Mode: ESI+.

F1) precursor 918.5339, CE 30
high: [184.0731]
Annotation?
Unassigned. Eluted at 3.2 min.

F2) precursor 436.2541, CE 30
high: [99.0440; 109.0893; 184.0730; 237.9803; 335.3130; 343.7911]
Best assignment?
Not annotated. Eluted at 3.2 min.

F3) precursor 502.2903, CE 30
high: [120.9660; 164.0087 [C2H8NNaO4P+]; 339.2895 [C21H39O3+]; 459.2476 [C21H41NaO7P+ (loss of C2H5N)]]
mid: [59.0604; 86.0814; 88.1119 [C5H14N+]; 102.1279 [C6H16N+]; 149.1305; 295.9389; 361.2724]
What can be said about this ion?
Ion C23H46NNaO7P+, likely [M+Na]+ of C23H46NO7P; structure open. Class: Glycerophospholipids. Estimated probability 0.97. Eluted at 3.2 min.

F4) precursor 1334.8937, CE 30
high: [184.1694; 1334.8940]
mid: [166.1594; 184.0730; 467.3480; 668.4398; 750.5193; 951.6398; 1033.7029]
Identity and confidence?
Not annotated. Eluted at 3.2 min.

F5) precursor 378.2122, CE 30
high: [57.0336 [C3H5O+]; 57.0697 [C4H9+]; 71.0852 [C5H11+]; 89.0596 [C4H9O2+]; 97.0644 [C6H9O+]; 99.0440 [C5H7O2+]; 101.0596 [C5H9O2+]; 111.0799 [C7H11O+]; 113.0594 [C6H9O2+]; 115.0743 [C6H11O2+]; 316.2793]
Which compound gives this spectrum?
Ion C17H32NO8+, likely [M+NH4]+ of C17H28O8; structure open. Estimated probability 0.88. Eluted at 3.1 min.
Ranked candidates for C17H28O8 [M+NH4]+: C(OCC(COCC1CO1)(COCC1CO1)COCC1CO1)C1CO1 (28%); CCC(=O)OCC(COC(=O)CC)(COC(=O)CC)COC(=O)CC (5%); not listed (67%)

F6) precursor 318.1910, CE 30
high: [58.9056; 97.0646 [C6H9O+]; 99.0440 [C5H7O2+]; 101.0599 [C5H9O2+]; 109.0648 [C7H9O+]; 111.0803 [C7H11O+]; 113.0599 [C6H9O2+]; 115.0754 [C6H11O2+]; 157.0857 [C8H13O3+]]
What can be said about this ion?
Ion C15H28NO6+, likely [M+NH4]+ of C15H24O6; structure open. Estimated probability 0.89. Eluted at 3.2 min.

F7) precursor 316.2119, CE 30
high: [74.0601 [C3H8NO+]; 95.0854 [C7H11+]; 102.0910 [C5H12NO+]; 111.0439 [C6H7O2+]; 111.0803 [C7H11O+]; 316.2126 [C16H30NO5+ precursor]]
Identity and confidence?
Composition C16H30NO5+; not identified further. Estimated probability 0.96. Eluted at 3.2 min.

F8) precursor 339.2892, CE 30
high: [69.0696 [C5H9+]; 83.0856 [C6H11+]; 95.0855 [C7H11+]; 97.1010 [C7H13+]; 109.1012 [C8H13+]; 111.0802 [C7H11O+]; 121.1010 [C9H13+]; 339.2887 [C21H39O3+ precursor]]
mid: [81.0696 [C6H9+]; 111.1160 [C8H15+]; 113.0603 [C6H9O2+]; 123.1160 [C9H15+]; 135.1171 [C10H15+]; 149.1317 [C11H17+]; 228.2856; 321.2784 [C21H37O2+ (loss of H2O)]]
Best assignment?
Composition C21H39O3+; not identified further. Estimated probability 1.00. Eluted at 3.1 min.

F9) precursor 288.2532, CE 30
high: [88.0754 [C4H10NO+]; 106.0861 [C4H12NO2+]; 227.2001 [C14H27O2+ (loss of C2H7NO)]]
mid: [97.0644 [C6H9O+]; 270.2796; 276.6973; 288.2524 [C16H34NO3+ precursor]]
What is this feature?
[M+H]+ of C16H33NO3: Lauryl diethanolamide, CCCCCCCCCCCC(=O)N(CCO)CCO, or an isomer much like it. Class: Fatty Acyls. Estimated probability 0.96. Eluted at 3.1 min.
Ranked candidates for C16H33NO3 [M+H]+: Lauryl diethanolamide, CCCCCCCCCCCC(=O)N(CCO)CCO (15%); not listed (85%)

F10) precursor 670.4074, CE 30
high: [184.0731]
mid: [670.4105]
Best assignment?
Unassigned. Eluted at 3.1 min.

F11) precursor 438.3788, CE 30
high: [57.0698 [C4H9+]; 71.0853 [C5H11+]; 85.1011 [C6H13+]; 89.0596; 133.0857; 239.1492 [C10H23O6+]; 421.3505 [C23H49O6+ (loss of NH3)]]
mid: [58.9872; 97.1012 [C7H13+]; 151.0964 [C6H15O4+]; 177.1132; 195.1231 [C8H19O5+]]
Best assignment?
Ion C23H52NO6+, likely [M+NH4]+ of C23H48O6; structure open. Class: Organooxygen compounds. Estimated probability 0.99. Eluted at 3.2 min.
Ranked candidates for C23H48O6 [M+NH4]+: 2-[2-[2-[2-(2-tridecoxyethoxy)ethoxy]ethoxy]ethoxy]ethanol, CCCCCCCCCCCCCOCCOCCOCCOCCOCCO (30%); not listed (70%)

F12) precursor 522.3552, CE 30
high: [104.1068 [C5H14NO+]; 184.0733 [C5H15NO4P+]]
mid: [86.0962 [C5H12N+]; 504.3443 [C26H51NO6P+ (loss of H2O)]; 522.3549 [C26H53NO7P+ precursor]]
Annotation?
LPC 18:1, C26H52NO7P, [M+H]+; lysophosphatidylcholine by its class-specific fragments. Eluted at 3.2 min.

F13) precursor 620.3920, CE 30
high: [184.0731 [C5H15NO4P+]]
low: [620.3943 [C31H59NO9P+ precursor]]
Best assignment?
Composition C31H59NO9P+; not identified further. Class: Glycerophospholipids. Estimated probability 0.97. Eluted at 3.2 min.

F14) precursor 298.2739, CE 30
high: [62.0599 [C2H8NO+]]
mid: [56.9059; 59.9103; 63.0632; 95.0854 [C7H11+]; 97.0253; 159.8868; 248.9827; 282.2525]
Annotation?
N-acylethanolamine; NAE 16:1; C18H35NO2; [M+H]+. The chain is known only by its carbons and double bonds. Eluted at 3.1 min.

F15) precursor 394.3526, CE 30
high: [57.0699 [C4H9+]; 59.0275; 71.0854 [C5H11+]; 85.1010 [C6H13+]; 88.1123; 89.0598; 112.0513; 133.0865; 177.1133; 195.1229 [C8H19O5+]]
Best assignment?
Composition C21H48NO5+; not identified further. Class: Organooxygen compounds. Estimated probability 0.99. Eluted at 3.1 min.

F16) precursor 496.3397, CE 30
high: [104.1068 [C5H14NO+]; 184.0732 [C5H15NO4P+]; 496.3394 [C24H51NO7P+ precursor]]
mid: [86.0962 [C5H12N+]; 478.3288 [C24H49NO6P+ (loss of H2O)]]
low: [313.2732]
What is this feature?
[M+H]+ of LPC 16:0, C24H50NO7P (rule-based lipid annotation). Eluted at 3.2 min.

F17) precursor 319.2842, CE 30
high: [57.0697 [C4H9+]; 59.0493 [C3H7O+]; 71.0855 [C5H11+]; 85.1014 [C6H13+]; 153.8432; 170.9325]
Best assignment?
Ion C18H39O4+, likely [M+H]+ of C18H38O4; structure open. Class: Organooxygen compounds. Estimated probability 0.95. Eluted at 3.2 min.

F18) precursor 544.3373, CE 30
high: [104.1068 [C5H14NO+]; 485.2639 [C23H43NaO7P+ (loss of C3H9N)]]
mid: [86.0963 [C5H12N+]; 146.9816 [C2H5NaO4P+]; 339.2885 [C21H39O3+]; 544.3386 [C26H52NNaO7P+ precursor]]
low: [486.2673]
Which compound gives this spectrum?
[M+Na]+ of LPC 18:1, C26H52NO7P; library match, given at the level the spectrum supports. Compound class: lysophosphatidylcholine. Eluted at 3.2 min.

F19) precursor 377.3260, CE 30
high: [55.0540 [C4H7+]; 57.0336 [C3H5O+]; 57.0699 [C4H9+]; 59.0604; 61.9973; 70.9821; 71.0855 [C5H11+]; 85.1010 [C6H13+]; 89.0598; 95.0852 [C7H11+]; 97.0648 [C6H9O+]; 99.0440 [C5H7O2+]; 123.0808 [C8H11O+]; 133.0862; 195.1230 [C8H19O5+]; 352.8130]
Annotation?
Ion C21H45O5+, likely [M+H]+ of C21H44O5; structure open. Class: Organooxygen compounds. Estimated probability 0.95. Eluted at 3.1 min.
Ranked candidates for C21H44O5 [M+H]+: 2-[2-[2-(2-tridecoxyethoxy)ethoxy]ethoxy]ethanol, CCCCCCCCCCCCCOCCOCCOCCOCCO (44%); not listed (56%)

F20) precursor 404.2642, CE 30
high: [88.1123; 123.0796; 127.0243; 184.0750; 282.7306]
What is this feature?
Unassigned. Eluted at 3.2 min.

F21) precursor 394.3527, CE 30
high: [57.0697 [C4H9+]; 71.0856 [C5H11+]; 85.1007 [C6H13+]; 89.0594; 133.0860; 195.1224 [C8H19O5+]; 377.3273]
mid: [88.1116; 107.0695 [C4H11O3+]; 120.0572; 123.1165 [C9H15+]; 387.0509]
Annotation?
Ion C21H48NO5+, likely [M+NH4]+ of C21H44O5; structure open. Class: Organooxygen compounds. Estimated probability 0.97. Eluted at 3.2 min.
Ranked candidates for C21H44O5 [M+NH4]+: 2-[2-[2-(2-tridecoxyethoxy)ethoxy]ethoxy]ethanol, CCCCCCCCCCCCCOCCOCCOCCOCCO (30%); 2-[2-[2-[2-(11-methyldodecoxy)ethoxy]ethoxy]ethoxy]ethanol, CC(C)CCCCCCCCCCOCCOCCOCCOCCO (5%); not listed (65%)

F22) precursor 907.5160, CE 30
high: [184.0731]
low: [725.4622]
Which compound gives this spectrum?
Not annotated. Eluted at 3.2 min.

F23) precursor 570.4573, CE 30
high: [71.0852 [C5H11+]; 85.1010 [C6H13+]; 89.0595 [C4H9O2+]; 133.0856 [C6H13O3+]; 177.1123 [C8H17O4+]]
mid: [113.1327 [C8H17+]; 189.9101; 346.1044; 371.2246; 404.4140; 534.9955]
What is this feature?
Ion C29H64NO9+, likely [M+NH4]+ of C29H60O9; structure open. Class: Organooxygen compounds. Estimated probability 0.91. Eluted at 3.2 min.
Ranked candidates for C29H60O9 [M+NH4]+: CCCCCCCCCCCC(C)OCCOCCOCCOCCOCCOCCOCCOCCO (26%); CCCCCCCCCCCCCOCCOCCOCCOCCOCCOCCOCCOCCO (14%); CCCCCCCCCCC(CC)OCCOCCOCCOCCOCCOCCOCCOCCO (in silico) (4%); CCCCCCC(CCCCCC)OCCOCCOCCOCCOCCOCCOCCOCCO (in silico) (3%); not listed (53%)

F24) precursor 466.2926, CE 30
high: [325.2739 [C20H37O3+]]
mid: [55.9314; 59.9830; 62.0601 [C2H8NO+]; 95.0844 [C7H11+]; 97.0643 [C6H9O+]; 153.1003; 161.1444]
What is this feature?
Lipid: LPE 17:1 (C22H44NO7P, [M+H]+). Eluted at 3.1 min.

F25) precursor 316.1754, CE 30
high: [74.0599 [C3H8NO+]; 102.0911 [C5H12NO+]; 111.0444 [C6H7O2+]; 123.1167 [C9H15+]]
Annotation?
Composition C15H26NO6+; not identified further. Estimated probability 0.90. Eluted at 3.2 min.

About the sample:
Organism: Caenorhabditis elegans
Instrument: Thermo Orbitrap ID-X Tribrid
Material: whole worms (day 1 adults)
Genotype: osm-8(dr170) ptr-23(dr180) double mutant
Time: day 1 adult
Medium: NGM plates with OP50, 51 mM NaCl
Method: positive mode lipidomics, C18
Sample: sample source: C.Elegans tissue
Project: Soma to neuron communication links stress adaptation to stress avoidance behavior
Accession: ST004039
